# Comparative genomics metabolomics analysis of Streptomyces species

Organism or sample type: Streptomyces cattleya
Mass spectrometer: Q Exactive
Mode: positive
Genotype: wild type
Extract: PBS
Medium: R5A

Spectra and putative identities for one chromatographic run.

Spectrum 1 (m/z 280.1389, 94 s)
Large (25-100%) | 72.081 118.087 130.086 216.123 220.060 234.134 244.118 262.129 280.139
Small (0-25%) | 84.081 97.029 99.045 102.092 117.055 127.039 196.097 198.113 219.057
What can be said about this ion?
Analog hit: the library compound | CC(C)(C)C(N)C(=O)OCC(=O)C(O)C(O)C(O)CO | [M+H]+ | delta -14.0157 | -CH2. (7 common, 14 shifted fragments) So [M+H]+ of C11H21NO7. The formula is firmer than the structure.
Annotated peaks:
- 72.081: C4H10N+
- 84.081: C5H10N+
- 97.029: C5H5O2+
- 102.092: C5H12NO+
- 118.087: C5H12NO2+
- 130.086: C6H12NO2+
- 196.097: C10H14NO3+
- 198.113: C10H16NO3+
- 216.123: C10H18NO4+
- 234.134: C10H20NO5+
- 244.118: C11H18NO5+
- 262.129: C11H20NO6+
- 280.139: C11H22NO7+ (precursor)

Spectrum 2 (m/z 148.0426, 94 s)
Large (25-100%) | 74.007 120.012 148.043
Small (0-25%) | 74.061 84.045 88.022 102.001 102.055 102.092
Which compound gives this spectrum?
The ion is C5H10NO2S+. Class: Carboxylic acids and derivatives. Confidence 0.94.
Annotated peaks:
- 74.007: C2H4NS+
- 84.045: C4H6NO+
- 102.001: C3H4NOS+
- 102.055: C4H8NO2+
- 120.012: C3H6NO2S+
- 148.043: C5H10NO2S+ (precursor)

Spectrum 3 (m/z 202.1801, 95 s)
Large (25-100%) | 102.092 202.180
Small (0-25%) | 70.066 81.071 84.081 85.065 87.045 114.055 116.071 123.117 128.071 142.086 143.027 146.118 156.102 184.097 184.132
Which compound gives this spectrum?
C11H23NO2, [M+H]+: 4-Hydroxy-1-(2-hydroxyethyl)-2,2,6,6-tetramethylpiperidine or an isomer (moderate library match). CC1(C)CC(O)CC(C)(C)N1CCO.
Annotated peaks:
- 81.071: C6H9+
- 84.081: C5H10N+
- 85.065: C5H9O+
- 102.092: C5H12NO+
- 123.117: C9H15+
- 146.118: C7H16NO2+
- 202.180: C11H24NO2+ (precursor)

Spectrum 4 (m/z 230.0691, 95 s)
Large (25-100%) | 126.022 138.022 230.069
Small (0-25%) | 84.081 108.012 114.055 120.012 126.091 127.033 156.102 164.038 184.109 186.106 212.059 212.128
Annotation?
C6H15NO6S, seen as [M+H]+. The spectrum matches TES, O=S(=O)(O)CCNC(CO)(CO)CO (MSI level 2). No standard was run, so an isomer is possible. Compound class: Organic acids and derivatives > Organic sulfonic acids and derivatives.
Annotated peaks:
- 108.012: C2H6NO2S+
- 120.012: C3H6NO2S+
- 126.022: C2H8NO3S+
- 138.022: C3H8NO3S+
- 164.038: C5H10NO3S+
- 212.059: C6H14NO5S+
- 230.069: C6H16NO6S+ (precursor)

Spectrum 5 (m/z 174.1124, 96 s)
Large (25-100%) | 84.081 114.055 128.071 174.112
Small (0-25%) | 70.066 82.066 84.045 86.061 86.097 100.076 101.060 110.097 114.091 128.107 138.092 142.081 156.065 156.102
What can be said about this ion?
The ion is C8H16NO3+. Confidence 1.00.
Annotated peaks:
- 70.066: C4H8N+
- 82.066: C5H8N+
- 84.081: C5H10N+
- 100.076: C5H10NO+
- 110.097: C7H12N+
- 114.055: C5H8NO2+
- 128.071: C6H10NO2+
- 128.107: C7H14NO+
- 138.092: C8H12NO+
- 156.102: C8H14NO2+
- 174.112: C8H16NO3+ (precursor)

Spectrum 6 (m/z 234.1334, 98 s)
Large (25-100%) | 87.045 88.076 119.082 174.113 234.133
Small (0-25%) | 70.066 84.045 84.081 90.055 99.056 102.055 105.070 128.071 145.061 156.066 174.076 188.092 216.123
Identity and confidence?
C10H20NO5+; most likely C10H19NO5 as [M+H]+. No structure assigned. Confidence 1.00.
Possible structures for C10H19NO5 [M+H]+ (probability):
- Hopantenic acid, CC(C)(CO)C(O)C(=O)NCCCC(=O)O, p=16%
- 2-[2-acetyloxyethyl(2-hydroxyethyl)amino]ethyl acetate, CC(=O)OCCN(CCO)CCOC(C)=O, p=7%
- other, p=77%
Annotated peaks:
- 70.066: C4H8N+
- 84.045: C4H6NO+
- 84.081: C5H10N+
- 87.045: C4H7O2+
- 88.076: C4H10NO+
- 90.055: C3H8NO2+
- 102.055: C4H8NO2+
- 105.070: C8H9+
- 128.071: C6H10NO2+
- 156.066: C7H10NO3+
- 174.076: C7H12NO4+
- 174.113: C8H16NO3+
- 188.092: C8H14NO4+
- 216.123: C10H18NO4+
- 234.133: C10H20NO5+ (precursor)

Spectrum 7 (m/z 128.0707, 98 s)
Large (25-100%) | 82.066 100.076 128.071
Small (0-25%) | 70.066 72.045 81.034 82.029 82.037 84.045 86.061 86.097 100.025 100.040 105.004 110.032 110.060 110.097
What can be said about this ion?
The ion is C6H10NO2+. Confidence 1.00.
Annotated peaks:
- 70.066: C4H8N+
- 82.029: C4H4NO+
- 82.066: C5H8N+
- 86.061: C4H8NO+
- 100.076: C5H10NO+
- 110.060: C6H8NO+
- 128.071: C6H10NO2+ (precursor)

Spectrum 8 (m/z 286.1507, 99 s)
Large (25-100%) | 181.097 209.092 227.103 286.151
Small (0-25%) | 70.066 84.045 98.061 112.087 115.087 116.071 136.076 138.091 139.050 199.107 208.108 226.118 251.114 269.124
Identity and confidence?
C11H20N5O4+; most likely C11H19N5O4 as [M+H]+. No structure assigned. Class: Carboxylic acids and derivatives. Confidence 0.98.
Possible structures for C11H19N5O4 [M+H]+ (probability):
- cyclo(L-arginyl-glutamyl), N=C(N)NCCCC1NC(=O)C(CCC(=O)O)NC1=O, p=48%
- other, p=52%
Annotated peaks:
- 70.066: C4H8N+
- 84.045: C4H6NO+
- 98.061: C5H8NO+
- 112.087: C5H10N3+
- 115.087: C5H11N2O+
- 116.071: C5H10NO2+
- 136.076: C8H10NO+
- 138.091: C8H12NO+
- 139.050: C6H7N2O2+
- 181.097: C9H13N2O2+
- 208.108: C10H14N3O2+
- 209.092: C10H13N2O3+
- 226.118: C10H16N3O3+
- 227.103: C10H15N2O4+
- 251.114: C11H15N4O3+
- 269.124: C11H17N4O4+
- 286.151: C11H20N5O4+ (precursor)

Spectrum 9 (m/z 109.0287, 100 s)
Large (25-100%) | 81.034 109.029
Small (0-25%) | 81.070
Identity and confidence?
The ion is C6H5O2+. Confidence 1.00.
Possible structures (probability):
- 1,2-Benzoquinone, O=C1C=CC=CC1=O as [M+H]+, p=30%
- 1,4-benzoquinone, O=C1C=CC(=O)C=C1 as [M+H]+, p=20%
- 5-Hydroxymethyl-2-furancarboxaldehyde, O=Cc1ccc(CO)o1 as [M+H-H2O]+, p=5%
- Hydroxyquinol, Oc1ccc(O)c(O)c1 as [M+H-H2O]+, p=4%
- other, p=41%
Annotated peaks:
- 81.034: C5H5O+
- 109.029: C6H5O2+ (precursor)

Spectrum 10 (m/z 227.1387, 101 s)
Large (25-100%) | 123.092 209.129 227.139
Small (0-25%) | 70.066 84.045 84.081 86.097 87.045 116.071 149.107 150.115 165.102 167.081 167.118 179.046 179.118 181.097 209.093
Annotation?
C11H19N2O3+; most likely C11H18N2O3 as [M+H]+. No structure assigned. Confidence 0.84.
Annotated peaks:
- 70.066: C4H8N+
- 84.045: C4H6NO+
- 84.081: C5H10N+
- 86.097: C5H12N+
- 87.045: C4H7O2+
- 116.071: C5H10NO2+
- 123.092: C7H11N2+
- 149.107: C9H13N2+
- 150.115: C9H14N2+•
- 165.102: C9H13N2O+
- 167.081: C8H11N2O2+
- 167.118: C9H15N2O+
- 179.118: C10H15N2O+
- 181.097: C9H13N2O2+
- 209.129: C11H17N2O2+
- 227.139: C11H19N2O3+ (precursor)

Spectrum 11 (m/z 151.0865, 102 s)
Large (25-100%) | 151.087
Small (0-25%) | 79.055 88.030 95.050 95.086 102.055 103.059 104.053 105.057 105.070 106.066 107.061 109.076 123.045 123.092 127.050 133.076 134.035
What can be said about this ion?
The ion is C8H11N2O+. Confidence 0.99.
Possible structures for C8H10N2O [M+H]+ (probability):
- 2-Acetyl-3-ethylpyrazine, CCc1nccnc1C(C)=O, p=20%
- N,N-Dimethyl-4-nitrosoaniline, CN(C)c1ccc(N=O)cc1, p=14%
- 2-Acetyl-3,5-dimethylpyrazine, CC(=O)c1ncc(C)nc1C, p=7%
- other, p=59%
Annotated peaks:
- 79.055: C6H7+
- 88.030: C7H4+•
- 95.050: C6H7O+
- 95.086: C7H11+
- 105.057: C7H7N+•
- 106.066: C7H8N+
- 109.076: C6H9N2+
- 123.092: C7H11N2+
- 133.076: C8H9N2+
- 151.087: C8H11N2O+ (precursor)

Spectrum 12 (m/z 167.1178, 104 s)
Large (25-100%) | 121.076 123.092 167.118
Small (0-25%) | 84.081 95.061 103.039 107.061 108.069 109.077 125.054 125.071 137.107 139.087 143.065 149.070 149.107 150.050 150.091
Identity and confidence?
The ion is C9H15N2O+. Confidence 0.99.
Annotated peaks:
- 84.081: C5H10N+
- 95.061: C5H7N2+
- 107.061: C6H7N2+
- 108.069: C6H8N2+•
- 109.077: C6H9N2+
- 121.076: C7H9N2+
- 123.092: C7H11N2+
- 125.071: C6H9N2O+
- 137.107: C8H13N2+
- 139.087: C7H11N2O+
- 149.107: C9H13N2+
- 150.091: C9H12NO+
- 167.118: C9H15N2O+ (precursor)

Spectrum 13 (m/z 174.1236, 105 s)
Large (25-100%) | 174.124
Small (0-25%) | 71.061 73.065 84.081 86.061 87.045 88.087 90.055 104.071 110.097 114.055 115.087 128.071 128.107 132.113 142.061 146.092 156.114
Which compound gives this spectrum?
C7H16N3O2+; most likely C7H15N3O2 as [M+H]+. No structure assigned. Confidence 0.82.
Annotated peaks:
- 71.061: C3H7N2+
- 84.081: C5H10N+
- 86.061: C4H8NO+
- 87.045: C4H7O2+
- 88.087: C3H10N3+
- 90.055: C3H8NO2+
- 104.071: C4H10NO2+
- 114.055: C5H8NO2+
- 115.087: C5H11N2O+
- 128.071: C6H10NO2+
- 132.113: C5H14N3O+
- 174.124: C7H16N3O2+ (precursor)

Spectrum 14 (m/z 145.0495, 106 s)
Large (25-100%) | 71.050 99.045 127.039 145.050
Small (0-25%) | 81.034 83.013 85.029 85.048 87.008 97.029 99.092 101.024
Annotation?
The ion is C6H9O4+. Confidence 1.00.
Annotated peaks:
- 71.050: C4H7O+
- 81.034: C5H5O+
- 83.013: C4H3O2+
- 85.029: C4H5O2+
- 87.008: C3H3O3+
- 99.045: C5H7O2+
- 127.039: C6H7O3+
- 145.050: C6H9O4+ (precursor)

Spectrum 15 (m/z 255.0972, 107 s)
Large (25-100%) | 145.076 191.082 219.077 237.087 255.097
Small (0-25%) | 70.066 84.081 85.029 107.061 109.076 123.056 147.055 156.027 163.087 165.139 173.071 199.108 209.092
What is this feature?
The ion is C11H15N2O5+. Confidence 0.99.
Annotated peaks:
- 70.066: C4H8N+
- 85.029: C4H5O2+
- 107.061: C6H7N2+
- 145.076: C9H9N2+
- 147.055: C8H7N2O+
- 173.071: C10H9N2O+
- 191.082: C10H11N2O2+
- 219.077: C11H11N2O3+
- 237.087: C11H13N2O4+
- 255.097: C11H15N2O5+ (precursor)

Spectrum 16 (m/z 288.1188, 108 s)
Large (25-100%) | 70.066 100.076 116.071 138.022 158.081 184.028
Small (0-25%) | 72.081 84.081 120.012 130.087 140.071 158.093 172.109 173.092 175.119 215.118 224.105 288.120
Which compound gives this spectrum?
C11H18N3O6+; most likely C11H17N3O6 as [M+H]+. No structure assigned. Confidence 0.97.
Possible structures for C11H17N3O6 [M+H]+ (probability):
- Asp-Gly-Pro, NC(CC(=O)O)C(=O)NCC(=O)N1CCCC1C(=O)O, p=50%
- other, p=50%
Annotated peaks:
- 70.066: C4H8N+
- 72.081: C4H10N+
- 84.081: C5H10N+
- 100.076: C5H10NO+
- 116.071: C5H10NO2+
- 130.087: C6H12NO2+
- 140.071: C7H10NO2+
- 158.081: C7H12NO3+
- 158.093: C6H12N3O2+
- 172.109: C7H14N3O2+
- 173.092: C7H13N2O3+
- 288.120: C11H18N3O6+ (precursor)

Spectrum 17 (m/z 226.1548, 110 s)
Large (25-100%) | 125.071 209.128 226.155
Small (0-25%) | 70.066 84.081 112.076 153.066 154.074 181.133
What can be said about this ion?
C11H20N3O2+; most likely C11H19N3O2 as [M+H]+. No structure assigned. Class: Carboxylic acids and derivatives. Confidence 0.82.
Possible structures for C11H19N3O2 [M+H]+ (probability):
- NCCCCC1NC(=O)C2CCCN2C1=O, p=30%
- other, p=70%
Annotated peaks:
- 70.066: C4H8N+
- 84.081: C5H10N+
- 125.071: C6H9N2O+
- 181.133: C10H17N2O+
- 209.128: C11H17N2O2+
- 226.155: C11H20N3O2+ (precursor)

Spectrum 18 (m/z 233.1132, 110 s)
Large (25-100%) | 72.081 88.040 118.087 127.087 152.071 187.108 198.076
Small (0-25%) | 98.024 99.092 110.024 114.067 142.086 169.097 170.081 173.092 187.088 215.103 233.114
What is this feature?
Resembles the [M+H]+ spectrum of aspartylleucine (CC(C)CC(NC(=O)C(N)CC(=O)O)C(=O)O, m/z 247.1288); the precursor differs by -CH2. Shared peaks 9, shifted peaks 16. Ion C9H17N2O5+, neutral C9H16N2O5. Most simply one CH2 fewer (demethylated form or lower homolog), position undetermined. The formula is firmer than the structure.
Annotated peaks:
- 72.081: C4H10N+
- 88.040: C3H6NO2+
- 98.024: C4H4NO2+
- 99.092: C5H11N2+
- 110.024: C5H4NO2+
- 118.087: C5H12NO2+
- 127.087: C6H11N2O+
- 142.086: C7H12NO2+
- 152.071: C8H10NO2+
- 169.097: C8H13N2O2+
- 170.081: C8H12NO3+
- 173.092: C7H13N2O3+
- 187.108: C8H15N2O3+
- 198.076: C9H12NO4+
- 215.103: C9H15N2O4+
- 233.114: C9H17N2O5+ (precursor)

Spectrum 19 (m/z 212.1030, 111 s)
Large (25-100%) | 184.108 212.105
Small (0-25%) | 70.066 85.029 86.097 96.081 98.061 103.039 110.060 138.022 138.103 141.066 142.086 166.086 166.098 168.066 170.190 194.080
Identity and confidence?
C9H14N3O3+; most likely C9H13N3O3 as [M+H]+. No structure assigned. Confidence 0.72.
Annotated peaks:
- 70.066: C4H8N+
- 85.029: C4H5O2+
- 86.097: C5H12N+
- 96.081: C6H10N+
- 98.061: C5H8NO+
- 103.039: C4H7O3+
- 110.060: C6H8NO+
- 138.103: C7H12N3+
- 141.066: C6H9N2O2+
- 142.086: C7H12NO2+
- 166.098: C8H12N3O+
- 168.066: C8H10NO3+
- 184.108: C8H14N3O2+
- 212.105: C9H14N3O3+ (precursor)

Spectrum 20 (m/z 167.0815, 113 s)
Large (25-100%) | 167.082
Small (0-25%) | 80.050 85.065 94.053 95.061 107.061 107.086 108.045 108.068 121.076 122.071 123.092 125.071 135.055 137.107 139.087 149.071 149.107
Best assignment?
C8H11N2O2+; most likely C8H10N2O2 as [M+H]+. No structure assigned. Confidence 0.84.
Annotated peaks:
- 80.050: C5H6N+
- 85.065: C5H9O+
- 95.061: C5H7N2+
- 107.061: C6H7N2+
- 108.045: C6H6NO+
- 121.076: C7H9N2+
- 123.092: C7H11N2+
- 125.071: C6H9N2O+
- 135.055: C7H7N2O+
- 139.087: C7H11N2O+
- 149.071: C8H9N2O+
- 167.082: C8H11N2O2+ (precursor)

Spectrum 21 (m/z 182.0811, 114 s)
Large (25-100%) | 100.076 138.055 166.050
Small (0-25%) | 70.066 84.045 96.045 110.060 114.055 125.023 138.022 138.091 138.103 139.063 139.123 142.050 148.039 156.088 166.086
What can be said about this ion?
The ion is C9H12NO3+. Confidence 0.98.
Annotated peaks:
- 70.066: C4H8N+
- 84.045: C4H6NO+
- 96.045: C5H6NO+
- 100.076: C5H10NO+
- 110.060: C6H8NO+
- 114.055: C5H8NO2+
- 125.023: C6H5O3+
- 138.055: C7H8NO2+
- 138.091: C8H12NO+
- 142.050: C6H8NO3+
- 148.039: C8H6NO2+
- 166.050: C8H8NO3+

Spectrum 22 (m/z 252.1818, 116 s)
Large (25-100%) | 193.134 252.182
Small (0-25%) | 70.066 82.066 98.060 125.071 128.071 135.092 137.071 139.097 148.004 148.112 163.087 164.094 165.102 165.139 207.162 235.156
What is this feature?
Best ion formula, uncertain: C12H22N5O+. Confidence 0.67.
Possible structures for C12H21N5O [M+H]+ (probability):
- Arglecin, CC(C)Cc1ncc(CCCNC(=N)N)[nH]c1=O, p=9%
- CC(C)C1C(=O)C(CCCNC(=N)N)=NC=C1N, p=9%
- other, p=82%
Annotated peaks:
- 135.092: C8H11N2+
- 148.112: C10H14N+
- 163.087: C9H11N2O+
- 165.139: C10H17N2+
- 193.134: C11H17N2O+
- 207.162: C11H19N4+
- 235.156: C12H19N4O+
- 252.182: C12H22N5O+ (precursor)

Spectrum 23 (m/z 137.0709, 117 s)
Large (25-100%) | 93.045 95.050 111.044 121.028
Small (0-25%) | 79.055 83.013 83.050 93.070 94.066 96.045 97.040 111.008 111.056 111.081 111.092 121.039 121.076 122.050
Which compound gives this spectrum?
The ion is C7H9N2O+. Confidence 0.99.
Annotated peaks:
- 79.055: C6H7+
- 83.050: C5H7O+
- 93.045: C5H5N2+
- 94.066: C6H8N+
- 95.050: C6H7O+
- 96.045: C5H6NO+
- 97.040: C4H5N2O+
- 111.056: C5H7N2O+
- 121.039: C6H5N2O+

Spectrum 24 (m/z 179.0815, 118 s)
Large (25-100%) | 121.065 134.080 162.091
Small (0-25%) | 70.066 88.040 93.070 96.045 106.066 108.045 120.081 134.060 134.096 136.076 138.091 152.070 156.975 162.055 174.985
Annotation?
The ion is C9H11N2O2+. Confidence 0.97.
Annotated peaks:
- 70.066: C4H8N+
- 88.040: C3H6NO2+
- 93.070: C7H9+
- 96.045: C5H6NO+
- 106.066: C7H8N+
- 108.045: C6H6NO+
- 120.081: C8H10N+
- 121.065: C8H9O+
- 134.060: C8H8NO+
- 136.076: C8H10NO+
- 152.070: C8H10NO2+
- 162.055: C9H8NO2+

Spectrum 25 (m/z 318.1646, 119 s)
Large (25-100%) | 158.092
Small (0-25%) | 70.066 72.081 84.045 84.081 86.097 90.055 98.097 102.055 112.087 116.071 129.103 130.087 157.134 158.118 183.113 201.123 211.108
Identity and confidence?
C13H24N3O6+; most likely C13H23N3O6 as [M+H]+. No structure assigned. Confidence 0.97.
Annotated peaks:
- 70.066: C4H8N+
- 72.081: C4H10N+
- 84.045: C4H6NO+
- 84.081: C5H10N+
- 86.097: C5H12N+
- 90.055: C3H8NO2+
- 98.097: C6H12N+
- 102.055: C4H8NO2+
- 112.087: C5H10N3+
- 116.071: C5H10NO2+
- 129.103: C6H13N2O+
- 130.087: C6H12NO2+
- 157.134: C8H17N2O+
- 158.092: C6H12N3O2+
- 158.118: C8H16NO2+
- 183.113: C9H15N2O2+
- 201.123: C9H17N2O3+
- 211.108: C10H15N2O3+

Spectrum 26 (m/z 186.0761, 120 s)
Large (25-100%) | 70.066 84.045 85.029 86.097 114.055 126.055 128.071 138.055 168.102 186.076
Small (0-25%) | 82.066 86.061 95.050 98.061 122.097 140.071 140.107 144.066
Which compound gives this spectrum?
The ion is C8H12NO4+. Confidence 1.00.
Annotated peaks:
- 70.066: C4H8N+
- 82.066: C5H8N+
- 84.045: C4H6NO+
- 85.029: C4H5O2+
- 86.061: C4H8NO+
- 86.097: C5H12N+
- 95.050: C6H7O+
- 98.061: C5H8NO+
- 114.055: C5H8NO2+
- 126.055: C6H8NO2+
- 128.071: C6H10NO2+
- 138.055: C7H8NO2+
- 140.071: C7H10NO2+
- 144.066: C6H10NO3+
- 186.076: C8H12NO4+ (precursor)

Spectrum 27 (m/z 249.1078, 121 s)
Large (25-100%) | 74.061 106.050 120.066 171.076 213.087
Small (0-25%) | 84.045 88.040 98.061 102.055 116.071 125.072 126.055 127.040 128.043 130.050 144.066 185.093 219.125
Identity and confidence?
C9H17N2O6+; most likely C9H16N2O6 as [M+H]+. No structure assigned. Class: Carboxylic acids and derivatives. Confidence 1.00.
Annotated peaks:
- 74.061: C3H8NO+
- 84.045: C4H6NO+
- 88.040: C3H6NO2+
- 98.061: C5H8NO+
- 102.055: C4H8NO2+
- 106.050: C3H8NO3+
- 116.071: C5H10NO2+
- 120.066: C4H10NO3+
- 125.072: C6H9N2O+
- 126.055: C6H8NO2+
- 130.050: C5H8NO3+
- 144.066: C6H10NO3+
- 171.076: C7H11N2O3+
- 185.093: C8H13N2O3+
- 213.087: C9H13N2O4+

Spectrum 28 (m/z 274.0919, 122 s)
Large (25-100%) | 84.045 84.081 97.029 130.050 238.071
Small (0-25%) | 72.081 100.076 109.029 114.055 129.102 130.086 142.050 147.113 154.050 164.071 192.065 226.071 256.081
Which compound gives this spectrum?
The ion is C11H16NO7+. Class: Carboxylic acids and derivatives. Confidence 0.99.
Possible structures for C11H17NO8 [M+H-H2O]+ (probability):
- N-Fructosyl pyroglutamate, O=C(O)C1CCC(=O)N1CC1(O)OC(CO)C(O)C1O, p=12%
- O=C(O)C1CCC(=O)N1CC1(O)OCC(O)C(O)C1O, p=7%
- O=C(CN1C(=O)CCC1C(=O)O)C(O)C(O)C(O)CO, p=4%
- other, p=77%
Annotated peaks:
- 72.081: C4H10N+
- 84.045: C4H6NO+
- 84.081: C5H10N+
- 97.029: C5H5O2+
- 100.076: C5H10NO+
- 109.029: C6H5O2+
- 114.055: C5H8NO2+
- 130.050: C5H8NO3+
- 130.086: C6H12NO2+
- 142.050: C6H8NO3+
- 154.050: C7H8NO3+
- 164.071: C9H10NO2+
- 192.065: C10H10NO3+
- 226.071: C10H12NO5+
- 238.071: C11H12NO5+
- 256.081: C11H14NO6+

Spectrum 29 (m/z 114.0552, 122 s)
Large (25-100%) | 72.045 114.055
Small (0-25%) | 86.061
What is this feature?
The ion is C5H8NO2+. Confidence 0.95.
Annotated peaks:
- 72.045: C3H6NO+
- 86.061: C4H8NO+
- 114.055: C5H8NO2+ (precursor)
